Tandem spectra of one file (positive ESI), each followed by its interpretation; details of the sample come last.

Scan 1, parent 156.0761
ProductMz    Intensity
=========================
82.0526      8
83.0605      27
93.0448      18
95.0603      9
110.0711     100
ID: Level 2: histidine | C6H9N3O2 | [M+H]+ | NC(Cc1c[nH]cn1)C(=O)O. Class: Carboxylic acids and derivatives. Eluted at 25.1 min.
Peak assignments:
83.0605 C4H7N2+ from *Cc1c[nH]cn1
93.0448 C5H5N2+ loss of CH5NO2
95.0603 C5H7N2+ loss of CH3NO2
110.0711 C5H8N3+ histidine immonium

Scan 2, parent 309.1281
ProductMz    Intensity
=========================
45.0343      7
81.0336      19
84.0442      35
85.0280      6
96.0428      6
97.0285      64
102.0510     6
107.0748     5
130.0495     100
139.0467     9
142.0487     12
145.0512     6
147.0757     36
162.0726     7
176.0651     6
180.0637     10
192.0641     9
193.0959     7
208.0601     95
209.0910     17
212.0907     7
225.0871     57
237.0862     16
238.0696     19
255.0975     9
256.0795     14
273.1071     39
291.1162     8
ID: C11H21N2O8+; most likely C11H20N2O8 as [M+H]+. No structure assigned. Likely class: Carboxylic acids and derivatives. Eluted at 25.3 min.
Candidates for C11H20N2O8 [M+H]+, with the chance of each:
NC(=O)CCC(NCC(=O)C(O)C(O)C(O)CO)C(=O)O 0.45
NC(=O)CCC(NC(C=O)C(O)C(O)C(O)CO)C(=O)O (in silico) 0.03
something else 0.52
Peak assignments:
45.0343 C2H5O+
81.0336 C5H5O+
84.0442 C4H6NO+
85.0280 C4H5O2+
97.0285 C5H5O2+
130.0495 C5H8NO3+
142.0487 C6H8NO3+
147.0757 C5H11N2O3+
192.0641 C10H10NO3+
193.0959 C10H13N2O2+
208.0601 C10H10NO4+
209.0910 C10H13N2O3+
212.0907 C10H14NO4+ loss of CH7NO4
225.0871 C10H13N2O4+ loss of CH8O4
237.0862 C11H13N2O4+ loss of H8O4
238.0696 C11H12NO5+ loss of H9NO3
255.0975 C11H15N2O5+ loss of 3 H2O
256.0795 C11H14NO6+ loss of 2 H2O + NH3
273.1071 C11H17N2O6+ loss of 2 H2O
291.1162 C11H19N2O7+ loss of H2O

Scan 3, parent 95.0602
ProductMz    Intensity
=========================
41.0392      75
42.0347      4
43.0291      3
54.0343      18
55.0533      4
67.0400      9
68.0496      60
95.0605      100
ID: Ion formula C5H7N2+; adduct and structure open. Eluted at 25.4 min.
Peak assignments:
41.0392 C3H5+ loss of C2H2N2
42.0347 C2H4N+ loss of C3H3N
54.0343 C3H4N+ loss of C2H3N
55.0533 C4H7+ loss of CN2
68.0496 C4H6N+ loss of HCN
95.0605 C5H7N2+ precursor

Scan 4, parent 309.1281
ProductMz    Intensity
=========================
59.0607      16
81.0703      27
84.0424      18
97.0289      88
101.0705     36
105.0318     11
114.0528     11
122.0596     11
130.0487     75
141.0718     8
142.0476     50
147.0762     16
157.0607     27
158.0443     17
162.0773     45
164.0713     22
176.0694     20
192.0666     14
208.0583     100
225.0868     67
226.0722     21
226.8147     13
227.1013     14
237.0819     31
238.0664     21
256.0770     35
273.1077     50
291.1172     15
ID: C11H21N2O8+; most likely C11H20N2O8 as [M+H]+. No structure assigned. Likely class: Carboxylic acids and derivatives. Eluted at 25.9 min.
Candidates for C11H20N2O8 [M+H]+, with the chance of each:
NC(=O)CCC(NCC(=O)C(O)C(O)C(O)CO)C(=O)O 0.45
NC(=O)CCC(NC(C=O)C(O)C(O)C(O)CO)C(=O)O (in silico) 0.03
something else 0.52
Peak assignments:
59.0607 C2H7N2+
81.0703 C6H9+
97.0289 C5H5O2+
101.0705 C4H9N2O+
122.0596 C7H8NO+
130.0487 C5H8NO3+
147.0762 C5H11N2O3+
157.0607 C6H9N2O3+
158.0443 C6H8NO4+
162.0773 C6H12NO4+
164.0713 C9H10NO2+
176.0694 C10H10NO2+
192.0666 C10H10NO3+
225.0868 C10H13N2O4+ loss of CH8O4
226.0722 C10H12NO5+ loss of CH9NO3
227.1013 C10H15N2O4+ loss of CH6O4
273.1077 C11H17N2O6+ loss of 2 H2O
291.1172 C11H19N2O7+ loss of H2O

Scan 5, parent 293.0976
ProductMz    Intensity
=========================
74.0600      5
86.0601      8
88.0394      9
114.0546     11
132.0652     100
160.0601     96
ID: [M+H]+, C10H16N2O8, O=C(O)CN(CCN(CC(=O)O)CC(=O)O)CC(=O)O, EDTA [level 2]. Belongs to Organic acids and derivatives / Carboxylic acids and derivatives. Eluted at 26.3 min.
Peak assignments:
74.0600 C3H8NO+
86.0601 C4H8NO+
88.0394 C3H6NO2+
114.0546 C5H8NO2+
132.0652 C5H10NO3+
160.0601 C6H10NO4+ from *CCN(CC(=O)O)CC(=O)O

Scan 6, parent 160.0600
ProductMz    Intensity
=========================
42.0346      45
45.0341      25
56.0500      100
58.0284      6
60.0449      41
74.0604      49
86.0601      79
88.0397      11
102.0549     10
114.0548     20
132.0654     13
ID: Ion formula C6H10NO4+; adduct and structure open. Likely class: Carboxylic acids and derivatives. Eluted at 26.4 min.
Peak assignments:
42.0346 C2H4N+
45.0341 C2H5O+
56.0500 C3H6N+
58.0284 C2H4NO+
60.0449 C2H6NO+
74.0604 C3H8NO+ loss of C3H2O3
86.0601 C4H8NO+ loss of C2H2O3
88.0397 C3H6NO2+ loss of C3H4O2
102.0549 C4H8NO2+ loss of C2H2O2
114.0548 C5H8NO2+ loss of CH2O2
132.0654 C5H10NO3+ loss of CO

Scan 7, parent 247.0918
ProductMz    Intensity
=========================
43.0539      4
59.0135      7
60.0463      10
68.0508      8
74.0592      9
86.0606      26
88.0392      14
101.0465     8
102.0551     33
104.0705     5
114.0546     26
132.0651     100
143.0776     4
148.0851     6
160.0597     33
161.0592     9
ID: Ion formula C9H15N2O6+; adduct and structure open. Likely class: Carboxylic acids and derivatives. Eluted at 26.5 min.
Candidates, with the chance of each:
O=C(O)CN(CO)CCN(CC(=O)O)CC(=O)O as [M+H-H2O]+ 0.17
C=[N+](CCN(CC(=O)O)CC(=O)O)CC(=O)O as [M]+ 0.06
something else 0.77
Peak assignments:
43.0539 C3H7+
59.0135 C2H3O2+
68.0508 C4H6N+
74.0592 C3H8NO+
86.0606 C4H8NO+
88.0392 C3H6NO2+
102.0551 C4H8NO2+
104.0705 C4H10NO2+
114.0546 C5H8NO2+
132.0651 C5H10NO3+
160.0597 C6H10NO4+ loss of C3H5NO2

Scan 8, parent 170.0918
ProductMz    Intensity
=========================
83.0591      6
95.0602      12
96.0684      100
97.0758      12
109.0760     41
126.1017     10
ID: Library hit: 3-methylhistidine; C7H11N3O2; [M+H]+; Cn1cncc1CC(N)C(=O)O. Alternative with the same formula: 1-Methyl-L-histidine (Cn1cnc(CC(N)C(=O)O)c1). Eluted at 26.7 min.
Peak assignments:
83.0591 C4H7N2+ loss of C3H5NO2
95.0602 C5H7N2+ loss of C2H5NO2
97.0758 C5H9N2+ loss of C2H3NO2
109.0760 C6H9N2+ loss of CH3NO2
126.1017 C6H12N3+ loss of CO2

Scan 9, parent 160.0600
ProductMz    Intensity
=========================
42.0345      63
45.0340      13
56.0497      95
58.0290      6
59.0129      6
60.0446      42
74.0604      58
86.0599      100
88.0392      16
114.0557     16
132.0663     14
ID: Ion formula C6H10NO4+; adduct and structure open. Likely class: Carboxylic acids and derivatives. Eluted at 26.9 min.
Peak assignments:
42.0345 C2H4N+
45.0340 C2H5O+
56.0497 C3H6N+
58.0290 C2H4NO+
59.0129 C2H3O2+
60.0446 C2H6NO+
74.0604 C3H8NO+ loss of C3H2O3
86.0599 C4H8NO+ loss of C2H2O3
88.0392 C3H6NO2+ loss of C3H4O2
114.0557 C5H8NO2+ loss of CH2O2
132.0663 C5H10NO3+ loss of CO

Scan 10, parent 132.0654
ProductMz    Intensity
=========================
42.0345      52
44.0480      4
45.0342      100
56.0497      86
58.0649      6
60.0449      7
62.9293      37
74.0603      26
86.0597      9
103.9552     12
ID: Ion formula C5H10NO3+; adduct and structure open. Eluted at 26.9 min.
Peak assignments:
42.0345 C2H4N+ loss of C3H6O3
44.0480 C2H6N+ loss of C3H4O3
45.0342 C2H5O+ loss of C3H5NO2
56.0497 C3H6N+ loss of C2H4O3
58.0649 C3H8N+ loss of C2H2O3
60.0449 C2H6NO+ loss of C3H4O2
74.0603 C3H8NO+ loss of C2H2O2
86.0597 C4H8NO+ loss of CH2O2

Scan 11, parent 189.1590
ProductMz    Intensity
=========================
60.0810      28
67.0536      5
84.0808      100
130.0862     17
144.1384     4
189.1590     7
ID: [M+H]+ of Nepsilon,nepsilon,nepsilon-trimethyllysine (C9H20N2O2); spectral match. C[N+](C)(C)CCCCC(N)C(=O)[O-] No standard was run, so an isomer is possible. Belongs to Organic acids and derivatives / Carboxylic acids and derivatives. Eluted at 27.2 min.
Peak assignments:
60.0810 C3H10N+ protonated trimethylamine
67.0536 C5H7+
84.0808 C5H10N+
130.0862 C6H12NO2+ loss of C3H9N
144.1384 C8H18NO+ loss of CH3NO
189.1590 C9H21N2O2+ precursor

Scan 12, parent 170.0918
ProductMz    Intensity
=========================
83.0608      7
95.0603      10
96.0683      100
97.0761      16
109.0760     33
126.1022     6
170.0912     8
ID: [M+H]+, C7H11N3O2, Cn1cncc1CC(N)C(=O)O, 3-methylhistidine [level 2]. Compound class: Organic acids and derivatives > Carboxylic acids and derivatives. Eluted at 27.2 min.
Peak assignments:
83.0608 C4H7N2+ from *c1cncn1C
95.0603 C5H7N2+ from *Cc1cncn1C
97.0761 C5H9N2+ from *Cc1cncn1C
109.0760 C6H9N2+ loss of CH3NO2
126.1022 C6H12N3+ loss of CO2
170.0912 C7H12N3O2+ precursor

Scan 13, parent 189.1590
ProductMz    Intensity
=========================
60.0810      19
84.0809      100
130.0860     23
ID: C9H20N2O2, seen as [M+H]+. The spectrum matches Nepsilon,nepsilon,nepsilon-trimethyllysine, C[N+](C)(C)CCCCC(N)C(=O)[O-] (MSI level 2). Eluted at 27.7 min.
Peak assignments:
60.0810 C3H10N+ protonated trimethylamine
84.0809 C5H10N+
130.0860 C6H12NO2+ loss of C3H9N

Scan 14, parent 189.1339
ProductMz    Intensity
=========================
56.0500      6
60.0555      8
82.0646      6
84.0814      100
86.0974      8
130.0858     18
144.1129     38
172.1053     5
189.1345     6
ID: [M+H]+ of Homoarginine (C7H16N4O2); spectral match. N=C(N)NCCCCC(N)C(=O)O. Belongs to Organic acids and derivatives / Carboxylic acids and derivatives. Eluted at 28.2 min.
Peak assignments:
56.0500 C3H6N+
82.0646 C5H8N+
84.0814 C5H10N+
86.0974 C5H12N+
130.0858 C6H12NO2+ from *CCCCC(N)C(=O)O
144.1129 C6H14N3O+ loss of CH3NO
189.1345 C7H17N4O2+ precursor

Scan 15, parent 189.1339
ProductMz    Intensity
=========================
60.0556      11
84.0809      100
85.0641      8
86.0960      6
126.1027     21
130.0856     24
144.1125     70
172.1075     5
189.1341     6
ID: Level 2: Homoarginine | C7H16N4O2 | [M+H]+ | N=C(N)NCCCCC(N)C(=O)O. Class: Carboxylic acids and derivatives. Eluted at 28.7 min.
Peak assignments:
84.0809 C5H10N+
85.0641 C5H9O+
86.0960 C5H12N+
126.1027 C6H12N3+ loss of CH5NO2
130.0856 C6H12NO2+ from *CCCCC(N)C(=O)O
144.1125 C6H14N3O+ loss of CH3NO
172.1075 C7H14N3O2+ loss of NH3
189.1341 C7H17N4O2+ precursor

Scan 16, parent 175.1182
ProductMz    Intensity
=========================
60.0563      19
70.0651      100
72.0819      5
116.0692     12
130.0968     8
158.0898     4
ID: Neutral formula C6H14N4O2 ([M+H]+); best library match Arginine, SMILES N=C(N)NCCCC(N)C(=O)O. (Organic acids and derivatives / Carboxylic acids and derivatives). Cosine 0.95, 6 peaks. Eluted at 29.2 min.
Peak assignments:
70.0651 C4H8N+
72.0819 C4H10N+
130.0968 C5H12N3O+ loss of CH3NO

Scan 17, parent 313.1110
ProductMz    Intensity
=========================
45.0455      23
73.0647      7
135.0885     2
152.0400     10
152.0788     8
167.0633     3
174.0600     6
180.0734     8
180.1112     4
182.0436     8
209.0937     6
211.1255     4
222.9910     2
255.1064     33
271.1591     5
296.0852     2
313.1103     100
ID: No annotation. Eluted at 29.2 min.

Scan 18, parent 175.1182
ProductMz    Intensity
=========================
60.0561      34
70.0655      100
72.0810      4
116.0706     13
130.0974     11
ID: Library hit: Arginine; C6H14N4O2; [M+H]+; N=C(N)NCCCC(N)C(=O)O. Class: Organic acids and derivatives / Carboxylic acids and derivatives. Eluted at 29.7 min.
Peak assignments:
70.0655 C4H8N+
72.0810 C4H10N+
116.0706 C5H10NO2+ from *CCCC(N)C(=O)O
130.0974 C5H12N3O+ loss of CH3NO

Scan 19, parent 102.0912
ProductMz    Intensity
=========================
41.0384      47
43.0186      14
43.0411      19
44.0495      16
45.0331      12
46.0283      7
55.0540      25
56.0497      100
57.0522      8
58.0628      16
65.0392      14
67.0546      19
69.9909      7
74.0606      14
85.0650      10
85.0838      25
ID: Ion formula C5H12NO+; adduct and structure open. Eluted at 30.5 min.
Peak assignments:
41.0384 C3H5+ loss of C2H7NO
43.0186 C2H3O+ loss of C3H9N
44.0495 C2H6N+ loss of C3H6O
45.0331 C2H5O+ loss of C3H7N
46.0283 CH4NO+ loss of C4H8
55.0540 C4H7+ loss of CH5NO
56.0497 C3H6N+ loss of C2H6O
67.0546 C5H7+ loss of H2O + NH3
74.0606 C3H8NO+ loss of C2H4
85.0650 C5H9O+ loss of NH3

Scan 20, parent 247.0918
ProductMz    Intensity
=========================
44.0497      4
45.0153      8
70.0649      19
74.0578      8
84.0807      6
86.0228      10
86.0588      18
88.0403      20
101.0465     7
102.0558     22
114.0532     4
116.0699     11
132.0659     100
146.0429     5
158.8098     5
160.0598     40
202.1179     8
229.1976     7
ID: Ion formula C9H15N2O6+; adduct and structure open. Likely class: Carboxylic acids and derivatives. Eluted at 32.2 min.
Candidates, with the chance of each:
O=C(O)CN(CO)CCN(CC(=O)O)CC(=O)O as [M+H-H2O]+ 0.17
C=[N+](CCN(CC(=O)O)CC(=O)O)CC(=O)O as [M]+ 0.06
something else 0.77
Peak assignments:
44.0497 C2H6N+
70.0649 C4H8N+
84.0807 C5H10N+
86.0228 C3H4NO2+
86.0588 C4H8NO+
88.0403 C3H6NO2+
102.0558 C4H8NO2+
116.0699 C5H10NO2+
132.0659 C5H10NO3+
160.0598 C6H10NO4+ loss of C3H5NO2

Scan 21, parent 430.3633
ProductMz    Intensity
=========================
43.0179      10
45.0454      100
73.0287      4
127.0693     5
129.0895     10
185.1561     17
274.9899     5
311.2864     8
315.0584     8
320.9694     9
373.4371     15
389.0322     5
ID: Unassigned. Eluted at 32.5 min.

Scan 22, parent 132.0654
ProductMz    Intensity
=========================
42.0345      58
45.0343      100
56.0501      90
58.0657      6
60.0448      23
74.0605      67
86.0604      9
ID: Ion formula C5H10NO3+; adduct and structure open. Eluted at 33.3 min.
Peak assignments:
42.0345 C2H4N+ loss of C3H6O3
45.0343 C2H5O+ loss of C3H5NO2
56.0501 C3H6N+ loss of C2H4O3
58.0657 C3H8N+ loss of C2H2O3
60.0448 C2H6NO+ loss of C3H4O2
74.0605 C3H8NO+ loss of C2H2O2
86.0604 C4H8NO+ loss of CH2O2

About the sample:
Organism or sample type: Homo sapiens
Mass spectrometer: 6545 Q-TOF LC/MS
Project: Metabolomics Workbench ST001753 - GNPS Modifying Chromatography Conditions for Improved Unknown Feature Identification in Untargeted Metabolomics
